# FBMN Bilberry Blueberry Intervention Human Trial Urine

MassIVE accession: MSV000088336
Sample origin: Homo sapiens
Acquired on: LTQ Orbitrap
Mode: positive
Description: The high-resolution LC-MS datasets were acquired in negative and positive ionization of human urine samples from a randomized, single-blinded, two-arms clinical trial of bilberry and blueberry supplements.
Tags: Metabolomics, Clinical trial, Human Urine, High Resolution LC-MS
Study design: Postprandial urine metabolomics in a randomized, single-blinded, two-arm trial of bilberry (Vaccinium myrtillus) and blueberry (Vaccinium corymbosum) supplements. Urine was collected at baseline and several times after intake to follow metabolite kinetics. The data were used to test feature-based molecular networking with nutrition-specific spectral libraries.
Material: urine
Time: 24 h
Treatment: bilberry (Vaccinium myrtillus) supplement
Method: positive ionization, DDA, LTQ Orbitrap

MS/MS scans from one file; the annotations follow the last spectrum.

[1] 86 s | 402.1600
Abundant (>25%): m/z 163.060 [C6H11O5+] 226.143 [C12H20NO3+ (C2H8O9 lost)] 321.081 [C12H17O10+ (C2H11NO2 lost)] 339.091 [C12H19O11+ (C2H9NO lost)]
Less abundant (5-25%): m/z 145.049 [C6H9O4+] 192.835 192.881 192.938 209.101 [C8H17O6+ (C6H11NO6 lost)] 262.741 285.061 [C12H13O8+ (C2H15NO4 lost)] 303.070 [C12H15O9+ (C2H13NO3 lost)] 341.362 343.171 367.123 [C14H23O11+ (H2O + NH3 lost)] 385.132 [C14H25O12+ (NH3 lost)]
Low abundance (<5%): m/z 127.039 [C6H7O3+] 129.090 129.102 129.121 129.127 [C8H17O+] 129.136 168.158 177.041 192.804 192.854 192.953 192.979 192.998 193.057 193.082 193.103 270.286 318.806 318.933 348.942
[2] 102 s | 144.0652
Abundant (>25%): m/z 98.060 [C5H8NO+ (CH2O2 lost)]
Less abundant (5-25%): m/z 54.055 54.058 54.064 54.066 54.069 54.075 54.077 54.080
Low abundance (<5%): m/z 54.043 54.046 54.061 70.921 89.106 98.096 120.914 129.114 129.156 129.172 133.901 140.845
[3] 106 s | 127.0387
Abundant (>25%): m/z 71.049 [C4H7O+ (C2O2 lost)] 99.044 [C5H7O2+ (CO lost)]
Less abundant (5-25%): m/z 53.038 [C4H5+ (C2H2O3 lost)] 54.064 54.076 54.078 54.085 81.033 [C5H5O+ (CH2O2 lost)]
Low abundance (<5%): m/z 54.062 54.067 54.073 109.028
[4] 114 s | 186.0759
Abundant (>25%): m/z 138.055 [C7H8NO2+ (CH4O2 lost)] 144.065 [C6H10NO3+ (C2H2O lost)] 168.065 [C8H10NO3+ (H2O lost)]
Less abundant (5-25%): m/z 60.044 [C2H6NO+ (C6H6O3 lost)] 126.055 [C6H8NO2+ (C2H4O2 lost)] 127.038 [C6H7O3+ (C2H5NO lost)]
Low abundance (<5%): m/z 54.074 54.077 54.079 54.083 54.085 96.044 98.060 108.044 [C6H6NO+ (C2H6O3 lost)] 140.070
[5] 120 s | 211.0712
Abundant (>25%): m/z 165.065 [C8H9N2O2+ (CH2O2 lost)]
Less abundant (5-25%): m/z 70.065 [C4H8N+ (C5H3NO4 lost)] 86.060 [C4H8NO+ (C5H3NO3 lost)]
Low abundance (<5%): m/z 54.065 54.069 54.074 54.077 54.081 54.084 114.054
[6] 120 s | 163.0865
Abundant (>25%): m/z 54.084 135.091 [C8H11N2+ (CO lost)]
Less abundant (5-25%): m/z 51.903 54.060 54.062 54.065 54.070 54.074 54.077 54.079 54.082 83.957 107.050 121.076 [C7H9N2+ (C2H2O lost)] 129.168 133.076 [C8H9N2+ (CH2O lost)] 138.011 143.016 145.075 [C9H9N2+ (H2O lost)] 161.144
Low abundance (<5%): m/z 51.909 85.041 87.906
[7] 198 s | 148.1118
Abundant (>25%): m/z 54.073 54.076 54.085 94.065 [C6H8N+ (C4H6 lost)] 120.080 [C8H10N+ (C2H4 lost)] 131.085 [C10H11+ (NH3 lost)] 133.088
Less abundant (5-25%): m/z 54.079 106.064 [C7H8N+ (C3H6 lost)] 107.085 [C8H11+ (C2H3N lost)]
[8] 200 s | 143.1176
Abundant (>25%): m/z 126.091 [C7H12NO+ (NH3 lost)]
Less abundant (5-25%): m/z 54.067 54.070 54.076 54.078 54.082 54.084
Low abundance (<5%): m/z 51.056 51.900 54.059 54.064 65.901 70.921 94.886 94.961 129.168
[9] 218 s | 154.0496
Abundant (>25%): m/z 136.039 [C7H6NO2+ (H2O lost)]
Less abundant (5-25%): m/z 54.078 54.081 143.026 143.055
Low abundance (<5%): m/z 70.881 134.824 142.939 143.035 146.043
[10] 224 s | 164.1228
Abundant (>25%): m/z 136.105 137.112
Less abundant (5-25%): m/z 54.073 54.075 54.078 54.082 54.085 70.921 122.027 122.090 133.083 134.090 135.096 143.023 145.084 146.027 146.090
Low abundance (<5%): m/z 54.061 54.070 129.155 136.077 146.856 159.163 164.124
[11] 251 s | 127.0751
Abundant (>25%): m/z 81.069 [C6H9+ (CH2O2 lost)] 85.064 [C5H9O+ (C2H2O lost)] 109.064 [C7H9O+ (H2O lost)]
Less abundant (5-25%): m/z 51.902 54.069 54.071 54.074 54.078 54.082 54.086 67.054 [C5H7+ (C2H4O2 lost)] 70.921 71.049 [C4H7O+ (C3H4O lost)] 99.044 [C5H7O2+ (C2H4 lost)] 109.028
Low abundance (<5%): m/z 78.996
[12] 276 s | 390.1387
Abundant (>25%): m/z 137.059 [C8H9O2+] 179.070 [C10H11O3+] 197.080 [C10H13O4+ (C6H11NO6 lost)] 214.107 [C10H16NO4+ (C6H8O6 lost)] 337.091 [C16H17O8+ (2 H2O + NH3 lost)] 341.382
Less abundant (5-25%): m/z 129.148 129.158 143.028 146.129 192.915 192.936 192.993 193.016 193.051 193.076 193.129 193.205 198.050 214.047 221.080 [C12H13O4+ (C4H11NO6 lost)] 254.913 262.704 262.749 263.091 [C14H15O5+ (C2H9NO5 lost)] 282.758 284.079 307.665 310.012 319.045 319.082 [C16H15O7+ (H9NO3 lost)] 319.245 341.272 341.332 343.179 348.939

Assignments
1 (402.1600): Ion formula C14H28NO12+; adduct and structure open. Estimated probability 0.95.
2 (144.0652): Likely formula C6H9NO3 ([M+H]+, ion C6H10NO3+). Estimated probability 0.91.
3 (127.0387): Ion formula C6H7O3+; adduct and structure open.
4 (186.0759): Ion formula C8H12NO4+; adduct and structure open. Likely class: Organooxygen compounds. Estimated probability 1.00.
5 (211.0712): Likely formula C9H10N2O4 ([M+H]+, ion C9H11N2O4+). Likely class: Carboxylic acids and derivatives.
6 (163.0865): Ion formula C9H11N2O+; adduct and structure open.
7 (148.1118): Ion formula C10H14N+; adduct and structure open.
8 (143.1176): Likely formula C7H14N2O ([M+H]+, ion C7H15N2O+).
9 (154.0496): Likely formula C7H7NO3 ([M+H]+, ion C7H8NO3+).
Ranked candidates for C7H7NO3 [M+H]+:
  4-aminosalicylic acid, Nc1ccc(C(=O)O)c(O)c1, p=0.24
  3-Hydroxyanthranilic acid, Nc1c(O)cccc1C(=O)O, p=0.05
  none of these, p=0.71
10 (164.1228): No confident match or formula.
11 (127.0751): Likely formula C7H10O2 ([M+H]+, ion C7H11O2+). Estimated probability 0.91.
12 (390.1387): Ion formula C16H24NO10+; adduct and structure open.
